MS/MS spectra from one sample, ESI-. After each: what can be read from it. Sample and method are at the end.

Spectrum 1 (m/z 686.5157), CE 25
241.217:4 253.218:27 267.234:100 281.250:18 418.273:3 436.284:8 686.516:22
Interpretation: Likely formula C38H74NO7P ([M-H]-, ion C38H73NO7P-). Likely class: Glycerophospholipids. Confidence 0.99. RT 11.0 min.
Fragment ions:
686.516 C38H73NO7P- precursor
436.284 C21H43NO6P-
281.250 C18H33O2-
267.234 C17H31O2-
253.218 C16H29O2-

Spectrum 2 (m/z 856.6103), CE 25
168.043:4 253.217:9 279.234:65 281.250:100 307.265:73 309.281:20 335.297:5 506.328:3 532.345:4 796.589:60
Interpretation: Head-group and chain ions give phosphatidylcholine: PC 18:1_20:2, C46H86NO8P, [M+HCOO]-. RT 10.9 min.
Fragment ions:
796.589 C45H83NO8P-
335.297 C22H39O2-
309.281 C20H37O2-
307.265 C20H35O2-
281.250 C18H33O2-
279.234 C18H31O2-
253.217 C16H29O2-
168.043 C4H11NO4P-

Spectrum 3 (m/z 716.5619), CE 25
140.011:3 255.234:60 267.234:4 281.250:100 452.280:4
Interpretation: Composition C40H79NO7P-; not identified further. Likely class: Glycerophospholipids. Confidence 1.00. RT 10.8 min.
Fragment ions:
281.250 C18H33O2-
267.234 C17H31O2-
255.234 C16H31O2-

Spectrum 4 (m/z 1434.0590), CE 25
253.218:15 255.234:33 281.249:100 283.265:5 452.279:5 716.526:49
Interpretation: Composition C78H151N2O16P2-; not identified further. Likely class: Glycerophospholipids. This ion alone may not settle the call. Confidence 0.98. RT 10.9 min.
Fragment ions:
452.279 C21H43NO7P-
283.265 C18H35O2-
281.249 C18H33O2-
255.234 C16H31O2-
253.218 C16H29O2-

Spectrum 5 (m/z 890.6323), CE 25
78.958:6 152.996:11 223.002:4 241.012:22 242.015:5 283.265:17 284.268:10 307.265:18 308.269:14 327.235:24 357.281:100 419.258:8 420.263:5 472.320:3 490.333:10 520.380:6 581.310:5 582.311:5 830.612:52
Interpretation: Lipid PC O-42:7 (C50H88NO7P, [M+HCOO]-); chains and positions are not fixed. Confidence 0.95. RT 11.0 min.
Fragment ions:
490.333 C25H49NO6P-
419.258 C21H40O6P-
357.281 C24H37O2-
307.265 C20H35O2-
283.265 C18H35O2-
241.012 C6H10O8P-
223.002 C6H8O7P-
152.996 C3H6O5P-

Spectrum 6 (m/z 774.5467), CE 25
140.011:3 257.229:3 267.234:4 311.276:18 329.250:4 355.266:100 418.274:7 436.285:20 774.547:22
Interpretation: Likely formula C45H78NO7P ([M-H]-, ion C45H77NO7P-). Likely class: Glycerophospholipids. Confidence 0.92. RT 10.7 min.
Fragment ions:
774.547 C45H77NO7P- precursor
436.285 C21H43NO6P-
418.274 C21H41NO5P-
355.266 C24H35O2-
311.276 C23H35-
267.234 C17H31O2-

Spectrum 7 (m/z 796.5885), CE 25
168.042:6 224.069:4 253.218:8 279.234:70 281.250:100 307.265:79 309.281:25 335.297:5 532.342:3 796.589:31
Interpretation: Likely formula C45H84NO8P ([M-H]-, ion C45H83NO8P-). Confidence 0.99. RT 10.9 min.
Fragment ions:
796.589 C45H83NO8P- precursor
335.297 C22H39O2-
309.281 C20H37O2-
307.265 C20H35O2-
281.250 C18H33O2-
279.234 C18H31O2-
253.218 C16H29O2-
224.069 C7H15NO5P-

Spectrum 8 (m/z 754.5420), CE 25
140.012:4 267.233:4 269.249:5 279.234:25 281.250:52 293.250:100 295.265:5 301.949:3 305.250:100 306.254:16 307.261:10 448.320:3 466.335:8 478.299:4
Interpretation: Fragments are those of a phosphatidylethanolamine. Mass fits PE 18:1_19:2, C42H78NO8P, as [M-H]-. RT 10.8 min.
Fragment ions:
305.250 C20H33O2-
295.265 C19H35O2-
293.250 C19H33O2-
281.250 C18H33O2-
279.234 C18H31O2-
269.249 C17H33O2-

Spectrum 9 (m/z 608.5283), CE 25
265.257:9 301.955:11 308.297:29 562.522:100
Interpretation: Composition C37H70NO5-; not identified further. Confidence 0.99. RT 10.8 min.
Fragment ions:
562.522 C36H68NO3-
308.297 C20H38NO-

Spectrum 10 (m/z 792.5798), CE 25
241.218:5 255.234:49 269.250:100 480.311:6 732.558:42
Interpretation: PC 16:0_17:0, C41H82NO8P, [M+HCOO]-; phosphatidylcholine by its class-specific fragments. RT 10.8 min.
Fragment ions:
732.558 C40H79NO8P-
480.311 C23H47NO7P-
269.250 C17H33O2-
255.234 C16H31O2-
241.218 C15H29O2-

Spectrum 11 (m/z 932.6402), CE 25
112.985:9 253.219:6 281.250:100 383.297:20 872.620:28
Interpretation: Head-group and chain ions give phosphatidylcholine: PC 18:1_26:6, C52H90NO8P, [M+HCOO]-. RT 10.8 min.
Fragment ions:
872.620 C51H87NO8P-
383.297 C26H39O2-
281.250 C18H33O2-
253.219 C16H29O2-

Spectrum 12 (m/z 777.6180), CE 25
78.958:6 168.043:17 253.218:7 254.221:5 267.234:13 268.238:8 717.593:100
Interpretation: Fragments are those of a sphingomyelin. Mass fits SM 36:0;O2, C41H85N2O6P, as [M+HCOO]-. RT 10.9 min.
Fragment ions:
717.593 C40H82N2O6P-
267.234 C17H31O2-
253.218 C16H29O2-
168.043 C4H11NO4P-

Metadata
Organism: Homo sapiens
Instrument: ABI Sciex 6600 TripleTOF
Sample metadata: strain: PLC/PRF/5 (PLC) hepatocellular carcinoma cell line; genotype: circLARP2 knockout; material: Cultured cells; chromatography: HILIC; ACQUITY UPLC BEH Amide (100 x 2.1mm,1.7um)
Data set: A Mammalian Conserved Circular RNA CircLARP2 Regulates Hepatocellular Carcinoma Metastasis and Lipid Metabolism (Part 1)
